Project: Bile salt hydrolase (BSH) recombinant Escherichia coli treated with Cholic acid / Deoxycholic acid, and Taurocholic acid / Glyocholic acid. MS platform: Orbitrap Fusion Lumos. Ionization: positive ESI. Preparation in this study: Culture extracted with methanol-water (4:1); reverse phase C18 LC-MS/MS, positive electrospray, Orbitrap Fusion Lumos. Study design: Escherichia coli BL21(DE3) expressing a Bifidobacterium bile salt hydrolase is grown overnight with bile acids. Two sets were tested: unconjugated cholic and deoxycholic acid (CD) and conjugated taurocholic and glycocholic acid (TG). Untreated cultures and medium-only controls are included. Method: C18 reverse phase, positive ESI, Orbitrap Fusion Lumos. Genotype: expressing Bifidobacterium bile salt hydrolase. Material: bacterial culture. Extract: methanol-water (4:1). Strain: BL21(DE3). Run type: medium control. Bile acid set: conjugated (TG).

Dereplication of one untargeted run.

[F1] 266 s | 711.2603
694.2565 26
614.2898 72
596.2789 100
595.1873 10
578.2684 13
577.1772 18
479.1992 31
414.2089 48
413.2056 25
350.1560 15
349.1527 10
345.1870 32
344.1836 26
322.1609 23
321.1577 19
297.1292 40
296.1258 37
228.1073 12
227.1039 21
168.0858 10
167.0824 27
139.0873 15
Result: No annotation.

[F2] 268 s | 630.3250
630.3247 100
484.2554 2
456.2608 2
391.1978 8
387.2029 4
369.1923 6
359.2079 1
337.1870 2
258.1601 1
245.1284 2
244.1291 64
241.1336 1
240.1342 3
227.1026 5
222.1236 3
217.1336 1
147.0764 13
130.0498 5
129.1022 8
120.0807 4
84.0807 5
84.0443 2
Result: Likely formula C30H43N7O8 ([M+H]+, ion C30H44N7O8+). Confidence 0.97.
Assigned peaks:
- 84.0807 C5H10N+
- 120.0807 C8H10N+
- 129.1022 C6H13N2O+
- 130.0498 C5H8NO3+
- 147.0764 C5H11N2O3+
- 222.1236 C11H16N3O2+
- 227.1026 C10H15N2O4+
- 240.1342 C11H18N3O3+
- 244.1291 C10H18N3O4+
- 369.1923 C20H25N4O3+
- 387.2029 C20H27N4O4+
- 391.1978 C19H27N4O5+
- 630.3247 C30H44N7O8+ precursor
Structure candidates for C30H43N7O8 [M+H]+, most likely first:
- NCCCCC(NC(=O)C1CCC(=O)N1)C(=O)NC(Cc1ccccc1)C(=O)N1CCCC1C(=O)NC(CCC(N)=O)C(=O)O (in silico) 23%
- other 77%

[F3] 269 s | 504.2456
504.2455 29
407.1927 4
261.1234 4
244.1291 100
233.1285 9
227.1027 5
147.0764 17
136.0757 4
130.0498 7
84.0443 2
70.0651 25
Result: Likely formula C24H33N5O7 ([M+H]+, ion C24H34N5O7+). Confidence 1.00.
Assigned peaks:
- 70.0651 C4H8N+
- 130.0498 C5H8NO3+
- 147.0764 C5H11N2O3+
- 227.1027 C10H15N2O4+
- 233.1285 C13H17N2O2+
- 244.1291 C10H18N3O4+
- 261.1234 C14H17N2O3+
- 504.2455 C24H34N5O7+ precursor
Structure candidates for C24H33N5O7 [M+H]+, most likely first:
- NC(=O)CCC(NC(=O)C1CCCN1C(=O)C(Cc1ccc(O)cc1)NC(=O)C1CCCN1)C(=O)O (in silico) 23%
- other 77%

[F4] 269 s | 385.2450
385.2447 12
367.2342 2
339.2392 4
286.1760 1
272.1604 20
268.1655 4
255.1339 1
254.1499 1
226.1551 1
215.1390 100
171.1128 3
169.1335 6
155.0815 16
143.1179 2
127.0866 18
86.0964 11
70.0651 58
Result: Composition C18H33N4O5+; not identified further. Confidence 1.00.
Assigned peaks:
- 70.0651 C4H8N+
- 86.0964 C5H12N+
- 127.0866 C6H11N2O+
- 155.0815 C7H11N2O2+
- 169.1335 C9H17N2O+
- 215.1390 C10H19N2O3+
- 272.1604 C12H22N3O4+
- 385.2447 C18H33N4O5+ precursor

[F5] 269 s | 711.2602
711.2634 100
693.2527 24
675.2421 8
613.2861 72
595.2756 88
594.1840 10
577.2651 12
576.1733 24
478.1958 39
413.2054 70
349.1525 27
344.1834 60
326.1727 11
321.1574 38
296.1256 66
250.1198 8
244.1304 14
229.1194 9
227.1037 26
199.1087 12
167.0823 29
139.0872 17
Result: Formula only (level 4): C33H37F2N8O6P, [M+H]+.
Assigned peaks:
- 613.2861 C33H35F2N8O2+ (H3PO4 lost)
- 675.2421 C33H34F2N8O4P+ (2 H2O lost)
- 693.2527 C33H36F2N8O5P+ (H2O lost)
- 711.2634 C33H38F2N8O6P+ precursor

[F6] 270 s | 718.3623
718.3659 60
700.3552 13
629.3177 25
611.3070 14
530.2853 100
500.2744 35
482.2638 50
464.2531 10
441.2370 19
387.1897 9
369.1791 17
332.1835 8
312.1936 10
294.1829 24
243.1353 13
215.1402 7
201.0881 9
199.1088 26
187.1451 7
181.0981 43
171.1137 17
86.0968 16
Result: Not annotated.

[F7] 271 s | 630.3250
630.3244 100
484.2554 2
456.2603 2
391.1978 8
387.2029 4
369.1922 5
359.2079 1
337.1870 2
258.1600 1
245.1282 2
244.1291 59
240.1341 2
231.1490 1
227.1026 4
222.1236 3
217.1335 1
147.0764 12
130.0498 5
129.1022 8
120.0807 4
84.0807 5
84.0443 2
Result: Likely formula C30H43N7O8 ([M+H]+, ion C30H44N7O8+). Confidence 0.96.
Assigned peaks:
- 84.0807 C5H10N+
- 120.0807 C8H10N+
- 129.1022 C6H13N2O+
- 130.0498 C5H8NO3+
- 147.0764 C5H11N2O3+
- 222.1236 C11H16N3O2+
- 227.1026 C10H15N2O4+
- 240.1341 C11H18N3O3+
- 244.1291 C10H18N3O4+
- 369.1922 C20H25N4O3+
- 387.2029 C20H27N4O4+
- 391.1978 C19H27N4O5+
- 630.3244 C30H44N7O8+ precursor
Structure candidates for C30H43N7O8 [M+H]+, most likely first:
- NCCCCC(NC(=O)C1CCC(=O)N1)C(=O)NC(Cc1ccccc1)C(=O)N1CCCC1C(=O)NC(CCC(N)=O)C(=O)O (in silico) 23%
- other 77%

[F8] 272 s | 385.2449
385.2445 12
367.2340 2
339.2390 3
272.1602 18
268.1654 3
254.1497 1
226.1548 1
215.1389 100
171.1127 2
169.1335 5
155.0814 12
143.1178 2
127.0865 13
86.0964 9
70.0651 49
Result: Composition C18H33N4O5+; not identified further. Confidence 1.00.
Assigned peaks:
- 70.0651 C4H8N+
- 86.0964 C5H12N+
- 127.0865 C6H11N2O+
- 155.0814 C7H11N2O2+
- 169.1335 C9H17N2O+
- 215.1389 C10H19N2O3+
- 272.1602 C12H22N3O4+
- 385.2445 C18H33N4O5+ precursor

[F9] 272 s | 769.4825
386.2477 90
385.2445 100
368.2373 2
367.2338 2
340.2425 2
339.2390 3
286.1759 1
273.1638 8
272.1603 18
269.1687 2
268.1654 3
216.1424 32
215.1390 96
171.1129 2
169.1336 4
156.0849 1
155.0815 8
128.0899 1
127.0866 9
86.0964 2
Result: Composition C36H65N8O10+; not identified further. Likely class: Polypeptides. Confidence 0.99.
Assigned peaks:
- 127.0866 C6H11N2O+
- 155.0815 C7H11N2O2+
- 215.1390 C10H19N2O3+
- 272.1603 C12H22N3O4+
- 385.2445 C18H33N4O5+
- 386.2477 C27H32NO+

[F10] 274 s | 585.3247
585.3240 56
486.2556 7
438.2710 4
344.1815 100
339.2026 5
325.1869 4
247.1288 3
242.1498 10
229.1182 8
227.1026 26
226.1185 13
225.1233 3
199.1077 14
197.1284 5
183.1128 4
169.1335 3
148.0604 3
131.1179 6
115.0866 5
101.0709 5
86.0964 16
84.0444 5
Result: Likely formula C26H44N6O9 ([M+H]+, ion C26H45N6O9+). Likely class: Carboxylic acids and derivatives. Confidence 0.94.
Assigned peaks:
- 84.0444 C4H6NO+
- 86.0964 C5H12N+
- 101.0709 C4H9N2O+
- 115.0866 C5H11N2O+
- 131.1179 C6H15N2O+
- 183.1128 C9H15N2O2+
- 197.1284 C10H17N2O2+
- 199.1077 C9H15N2O3+
- 226.1185 C10H16N3O3+
- 227.1026 C10H15N2O4+
- 229.1182 C10H17N2O4+
- 242.1498 C11H20N3O3+
- 325.1869 C15H25N4O4+
- 339.2026 C16H27N4O4+
- 344.1815 C15H26N3O6+
- 486.2556 C21H36N5O8+ (C5H9NO lost)
- 585.3240 C26H45N6O9+ precursor
Structure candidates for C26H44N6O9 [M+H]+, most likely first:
- CC(C)CC(N)C(=O)NC(CCC(N)=O)C(=O)N1CCCC1C(=O)NC(CCC(=O)O)C(=O)NC(C(=O)O)C(C)C (in silico) 11%
- CCC(C)C(N)C(=O)NC(CCC(N)=O)C(=O)N1CCCC1C(=O)NC(CCC(=O)O)C(=O)NC(C(=O)O)C(C)C (in silico) 7%
- other 82%

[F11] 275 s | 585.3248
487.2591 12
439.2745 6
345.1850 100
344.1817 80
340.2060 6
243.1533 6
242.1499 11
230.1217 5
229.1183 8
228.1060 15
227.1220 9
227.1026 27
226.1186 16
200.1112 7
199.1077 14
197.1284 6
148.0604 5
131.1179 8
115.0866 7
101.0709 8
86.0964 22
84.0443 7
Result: Likely formula C26H44N6O9 ([M+H]+, ion C26H45N6O9+). Confidence 1.00.
Assigned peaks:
- 84.0443 C4H6NO+
- 86.0964 C5H12N+
- 101.0709 C4H9N2O+
- 115.0866 C5H11N2O+
- 131.1179 C6H15N2O+
- 197.1284 C10H17N2O2+
- 199.1077 C9H15N2O3+
- 226.1186 C10H16N3O3+
- 227.1026 C10H15N2O4+
- 229.1183 C10H17N2O4+
- 242.1499 C11H20N3O3+
- 344.1817 C15H26N3O6+

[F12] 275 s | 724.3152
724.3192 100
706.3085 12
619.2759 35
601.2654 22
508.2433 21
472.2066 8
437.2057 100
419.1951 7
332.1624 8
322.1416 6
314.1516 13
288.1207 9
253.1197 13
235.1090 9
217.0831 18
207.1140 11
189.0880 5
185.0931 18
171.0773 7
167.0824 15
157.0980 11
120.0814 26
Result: Unknown.

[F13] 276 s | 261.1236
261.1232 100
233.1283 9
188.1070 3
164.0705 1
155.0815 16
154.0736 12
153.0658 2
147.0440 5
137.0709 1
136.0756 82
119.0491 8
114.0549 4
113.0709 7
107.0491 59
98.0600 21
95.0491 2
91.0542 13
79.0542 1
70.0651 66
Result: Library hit: cyclo(tyrosyl-prolyl); C14H16N2O3; [M+H]+; O=C1C(Cc2ccc(O)cc2)N=C(O)C2CCCN12.
Assigned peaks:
- 70.0651 C4H8N+ pyrrolinium (proline/pyrrolidine immonium)
- 98.0600 C5H8NO+
- 107.0491 C7H7O+ hydroxybenzyl
- 113.0709 C5H9N2O+
- 119.0491 C8H7O+
- 136.0756 C8H10NO+ tyrosine immonium
- 147.0440 C9H7O2+
- 154.0736 C7H10N2O2+•
- 155.0815 C7H11N2O2+ (piece *C1N=C(O)C2CCCN2C1=O)
- 188.1070 C12H14NO+ (C2H3NO2 lost)
- 233.1283 C13H17N2O2+ (CO lost)
- 261.1232 C14H17N2O3+ precursor

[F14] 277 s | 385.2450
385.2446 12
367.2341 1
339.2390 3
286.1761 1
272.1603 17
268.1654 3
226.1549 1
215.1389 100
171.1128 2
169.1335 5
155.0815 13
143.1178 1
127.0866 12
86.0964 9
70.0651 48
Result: Likely formula C18H32N4O5 ([M+H]+, ion C18H33N4O5+). Confidence 0.97.
Assigned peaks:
- 70.0651 C4H8N+
- 86.0964 C5H12N+
- 127.0866 C6H11N2O+
- 155.0815 C7H11N2O2+
- 169.1335 C9H17N2O+
- 215.1389 C10H19N2O3+
- 272.1603 C12H22N3O4+
- 385.2446 C18H33N4O5+ precursor
Structure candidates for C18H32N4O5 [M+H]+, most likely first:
- CCC(C)C(N)C(=O)NCC(=O)N1CCCC1C(=O)NC(C(=O)O)C(C)C (in silico) 11%
- CC(C)CC(N)C(=O)NCC(=O)N1CCCC1C(=O)NC(C(=O)O)C(C)C (in silico) 11%
- other 78%

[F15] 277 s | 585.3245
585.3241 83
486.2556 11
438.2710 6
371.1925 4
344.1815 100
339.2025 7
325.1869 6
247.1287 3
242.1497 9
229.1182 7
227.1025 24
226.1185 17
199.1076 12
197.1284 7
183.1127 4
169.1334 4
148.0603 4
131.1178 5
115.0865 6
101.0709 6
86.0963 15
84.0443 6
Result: Likely formula C26H44N6O9 ([M+H]+, ion C26H45N6O9+). Confidence 0.93.
Assigned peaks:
- 84.0443 C4H6NO+
- 86.0963 C5H12N+
- 101.0709 C4H9N2O+
- 115.0865 C5H11N2O+
- 131.1178 C6H15N2O+
- 169.1334 C9H17N2O+
- 197.1284 C10H17N2O2+
- 199.1076 C9H15N2O3+
- 226.1185 C10H16N3O3+
- 227.1025 C10H15N2O4+
- 229.1182 C10H17N2O4+
- 242.1497 C11H20N3O3+
- 325.1869 C15H25N4O4+
- 339.2025 C16H27N4O4+
- 344.1815 C15H26N3O6+
- 438.2710 C21H36N5O5+
- 486.2556 C21H36N5O8+ (C5H9NO lost)
- 585.3241 C26H45N6O9+ precursor
Structure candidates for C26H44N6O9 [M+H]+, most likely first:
- CC(C)CC(N)C(=O)NC(CCC(N)=O)C(=O)N1CCCC1C(=O)NC(CCC(=O)O)C(=O)NC(C(=O)O)C(C)C (in silico) 11%
- CCC(C)C(N)C(=O)NC(CCC(N)=O)C(=O)N1CCCC1C(=O)NC(CCC(=O)O)C(=O)NC(C(=O)O)C(C)C (in silico) 7%
- other 82%

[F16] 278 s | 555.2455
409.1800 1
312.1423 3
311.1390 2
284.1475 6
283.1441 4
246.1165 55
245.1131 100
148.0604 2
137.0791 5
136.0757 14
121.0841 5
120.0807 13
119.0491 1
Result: Composition C28H35N4O8+; not identified further. Confidence 1.00.
Assigned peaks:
- 120.0807 C8H10N+
- 136.0757 C8H10NO+
- 245.1131 C10H17N2O5+
- 283.1441 C17H19N2O2+

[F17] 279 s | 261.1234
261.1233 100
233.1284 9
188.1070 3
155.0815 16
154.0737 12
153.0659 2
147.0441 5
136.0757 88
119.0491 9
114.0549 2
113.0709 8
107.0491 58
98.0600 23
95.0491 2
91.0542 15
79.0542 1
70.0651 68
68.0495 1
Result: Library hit: cyclo(tyrosyl-prolyl); C14H16N2O3; [M+H]+; c1cc(CC2N=C(O)C3CCCN3C2=O)ccc1O.
Assigned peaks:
- 70.0651 C4H8N+ pyrrolinium (proline/pyrrolidine immonium)
- 98.0600 C5H8NO+
- 107.0491 C7H7O+ hydroxybenzyl
- 113.0709 C5H9N2O+
- 119.0491 C8H7O+
- 136.0757 C8H10NO+ tyrosine immonium
- 147.0441 C9H7O2+
- 154.0737 C7H10N2O2+•
- 155.0815 C7H11N2O2+ (piece *C1N=C(O)C2CCCN2C1=O)
- 188.1070 C12H14NO+ (C2H3NO2 lost)
- 233.1284 C13H17N2O2+ (CO lost)
- 261.1233 C14H17N2O3+ precursor

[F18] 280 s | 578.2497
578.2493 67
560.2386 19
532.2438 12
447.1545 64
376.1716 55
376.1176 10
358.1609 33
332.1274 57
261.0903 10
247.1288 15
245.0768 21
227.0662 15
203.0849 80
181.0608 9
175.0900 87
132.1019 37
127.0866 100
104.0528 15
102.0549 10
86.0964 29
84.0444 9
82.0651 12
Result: Likely formula C23H39N5O10S ([M+H]+, ion C23H40N5O10S+). Confidence 0.97.
Assigned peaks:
- 82.0651 C5H8N+
- 84.0444 C4H6NO+
- 86.0964 C5H12N+
- 102.0549 C4H8NO2+
- 104.0528 C4H10NS+
- 127.0866 C6H11N2O+
- 132.1019 C6H14NO2+
- 175.0900 C7H15N2OS+
- 181.0608 C8H9N2O3+
- 227.0662 C9H11N2O5+
- 245.0768 C9H13N2O6+
- 247.1288 C10H19N2O5+
- 332.1274 C13H22N3O5S+
- 358.1609 C15H24N3O7+
- 376.1176 C14H22N3O7S+
- 376.1716 C15H26N3O8+
- 447.1545 C17H27N4O8S+
- 532.2438 C22H38N5O8S+ (CH2O2 lost)
- 560.2386 C23H38N5O9S+ (H2O lost)
- 578.2493 C23H40N5O10S+ precursor
Structure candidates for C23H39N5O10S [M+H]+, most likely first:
- CCC(C)C(NC(=O)C(CC(=O)O)NC(=O)C(CCC(=O)O)NC(=O)C(CCSC)NC(=O)C(C)N)C(=O)O (in silico) 10%
- other 90%

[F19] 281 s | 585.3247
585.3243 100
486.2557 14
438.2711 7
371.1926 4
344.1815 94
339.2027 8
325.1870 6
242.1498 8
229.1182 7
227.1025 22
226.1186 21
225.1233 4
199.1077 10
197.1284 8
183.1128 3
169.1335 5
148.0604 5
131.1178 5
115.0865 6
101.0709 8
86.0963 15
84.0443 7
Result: Likely formula C26H44N6O9 ([M+H]+, ion C26H45N6O9+). Confidence 0.97.
Assigned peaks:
- 84.0443 C4H6NO+
- 86.0963 C5H12N+
- 101.0709 C4H9N2O+
- 115.0865 C5H11N2O+
- 131.1178 C6H15N2O+
- 169.1335 C9H17N2O+
- 197.1284 C10H17N2O2+
- 199.1077 C9H15N2O3+
- 226.1186 C10H16N3O3+
- 227.1025 C10H15N2O4+
- 229.1182 C10H17N2O4+
- 242.1498 C11H20N3O3+
- 325.1870 C15H25N4O4+
- 339.2027 C16H27N4O4+
- 344.1815 C15H26N3O6+
- 371.1926 C16H27N4O6+
- 438.2711 C21H36N5O5+
- 486.2557 C21H36N5O8+ (C5H9NO lost)
- 585.3243 C26H45N6O9+ precursor

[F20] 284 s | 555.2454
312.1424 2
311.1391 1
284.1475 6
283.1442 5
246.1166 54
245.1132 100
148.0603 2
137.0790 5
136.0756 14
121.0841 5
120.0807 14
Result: Composition C28H35N4O8+; not identified further. Confidence 1.00.
Assigned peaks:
- 120.0807 C8H10N+
- 136.0756 C8H10NO+
- 245.1132 C10H17N2O5+
- 283.1442 C17H19N2O2+

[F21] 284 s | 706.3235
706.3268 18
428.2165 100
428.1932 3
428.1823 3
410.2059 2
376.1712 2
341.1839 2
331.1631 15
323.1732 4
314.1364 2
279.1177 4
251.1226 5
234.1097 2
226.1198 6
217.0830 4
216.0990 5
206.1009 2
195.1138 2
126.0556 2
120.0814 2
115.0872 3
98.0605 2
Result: Likely formula C32H47N7O9S ([M+H]+, ion C32H48N7O9S+). Likely class: Polypeptides. Confidence 0.93.
Assigned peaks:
- 216.0990 C9H10N7+
- 706.3268 C32H48N7O9S+ precursor
Structure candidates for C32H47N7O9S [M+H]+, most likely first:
- CSCCC(N)C(=O)NC(Cc1ccccc1)C(=O)N1CCCC1C(=O)N1CCCC1C(=O)NC(CCC(N)=O)C(=O)NC(CO)C(=O)O (in silico) 19%
- other 81%

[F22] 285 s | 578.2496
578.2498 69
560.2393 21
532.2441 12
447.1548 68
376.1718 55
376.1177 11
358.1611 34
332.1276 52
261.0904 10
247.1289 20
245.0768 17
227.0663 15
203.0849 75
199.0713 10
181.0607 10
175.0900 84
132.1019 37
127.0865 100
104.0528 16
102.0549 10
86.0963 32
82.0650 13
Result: Likely formula C23H39N5O10S ([M+H]+, ion C23H40N5O10S+). Confidence 0.97.
Assigned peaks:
- 82.0650 C5H8N+
- 86.0963 C5H12N+
- 102.0549 C4H8NO2+
- 104.0528 C4H10NS+
- 127.0865 C6H11N2O+
- 132.1019 C6H14NO2+
- 175.0900 C7H15N2OS+
- 181.0607 C8H9N2O3+
- 199.0713 C8H11N2O4+
- 227.0663 C9H11N2O5+
- 245.0768 C9H13N2O6+
- 247.1289 C10H19N2O5+
- 332.1276 C13H22N3O5S+
- 358.1611 C15H24N3O7+
- 376.1177 C14H22N3O7S+
- 376.1718 C15H26N3O8+
- 447.1548 C17H27N4O8S+
- 532.2441 C22H38N5O8S+ (CH2O2 lost)
- 560.2393 C23H38N5O9S+ (H2O lost)
- 578.2498 C23H40N5O10S+ precursor
Structure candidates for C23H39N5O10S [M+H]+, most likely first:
- CCC(C)C(NC(=O)C(CC(=O)O)NC(=O)C(CCC(=O)O)NC(=O)C(CCSC)NC(=O)C(C)N)C(=O)O (in silico) 10%
- other 90%

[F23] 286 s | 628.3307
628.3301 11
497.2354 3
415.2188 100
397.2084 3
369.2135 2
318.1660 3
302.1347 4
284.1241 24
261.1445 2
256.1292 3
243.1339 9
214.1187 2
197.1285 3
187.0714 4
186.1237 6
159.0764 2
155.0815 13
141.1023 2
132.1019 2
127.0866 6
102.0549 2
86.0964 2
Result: Likely formula C27H45N7O10 ([M+H]+, ion C27H46N7O10+). Confidence 0.98.
Assigned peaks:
- 127.0866 C6H11N2O+
- 155.0815 C7H11N2O2+
- 186.1237 C8H16N3O2+
- 243.1339 C11H19N2O4+
- 284.1241 C12H18N3O5+
- 415.2188 C18H31N4O7+
- 628.3301 C27H46N7O10+ precursor
Structure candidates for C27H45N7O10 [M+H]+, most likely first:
- CCC(C)C(NC(=O)C(CCC(=O)O)NC(=O)CNC(=O)C1CCCN1C(=O)C(NC(=O)C(N)CC(N)=O)C(C)C)C(=O)O (in silico) 8%
- CC(C)CC(NC(=O)C(CCC(=O)O)NC(=O)CNC(=O)C1CCCN1C(=O)C(NC(=O)C(N)CC(N)=O)C(C)C)C(=O)O (in silico) 3%
- other 89%

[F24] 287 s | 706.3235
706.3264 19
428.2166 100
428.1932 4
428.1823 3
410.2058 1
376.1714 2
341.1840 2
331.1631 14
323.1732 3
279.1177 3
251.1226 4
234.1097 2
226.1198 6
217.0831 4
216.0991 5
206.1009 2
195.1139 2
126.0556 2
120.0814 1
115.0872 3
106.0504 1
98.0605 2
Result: Likely formula C32H47N7O9S ([M+H]+, ion C32H48N7O9S+). Confidence 0.93.
Assigned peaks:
- 216.0991 C9H10N7+
- 428.2166 C15H34N5O7S+
- 706.3264 C32H48N7O9S+ precursor
Structure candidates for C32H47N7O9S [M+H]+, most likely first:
- CSCCC(N)C(=O)NC(Cc1ccccc1)C(=O)N1CCCC1C(=O)N1CCCC1C(=O)NC(CCC(N)=O)C(=O)NC(CO)C(=O)O (in silico) 19%
- other 81%

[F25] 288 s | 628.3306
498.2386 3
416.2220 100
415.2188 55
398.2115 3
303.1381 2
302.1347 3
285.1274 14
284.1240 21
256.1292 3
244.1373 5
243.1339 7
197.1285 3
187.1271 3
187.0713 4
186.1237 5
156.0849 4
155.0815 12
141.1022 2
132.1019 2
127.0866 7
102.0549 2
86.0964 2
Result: Likely formula C27H45N7O10 ([M+H]+, ion C27H46N7O10+). Confidence 0.96.
Assigned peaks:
- 127.0866 C6H11N2O+
- 155.0815 C7H11N2O2+
- 186.1237 C8H16N3O2+
- 243.1339 C11H19N2O4+
- 284.1240 C12H18N3O5+
- 285.1274 C21H17O+
- 415.2188 C18H31N4O7+
Structure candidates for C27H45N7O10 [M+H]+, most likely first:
- CCC(C)C(NC(=O)C(CCC(=O)O)NC(=O)CNC(=O)C1CCCN1C(=O)C(NC(=O)C(N)CC(N)=O)C(C)C)C(=O)O (in silico) 8%
- CC(C)CC(NC(=O)C(CCC(=O)O)NC(=O)CNC(=O)C1CCCN1C(=O)C(NC(=O)C(N)CC(N)=O)C(C)C)C(=O)O (in silico) 3%
- other 89%
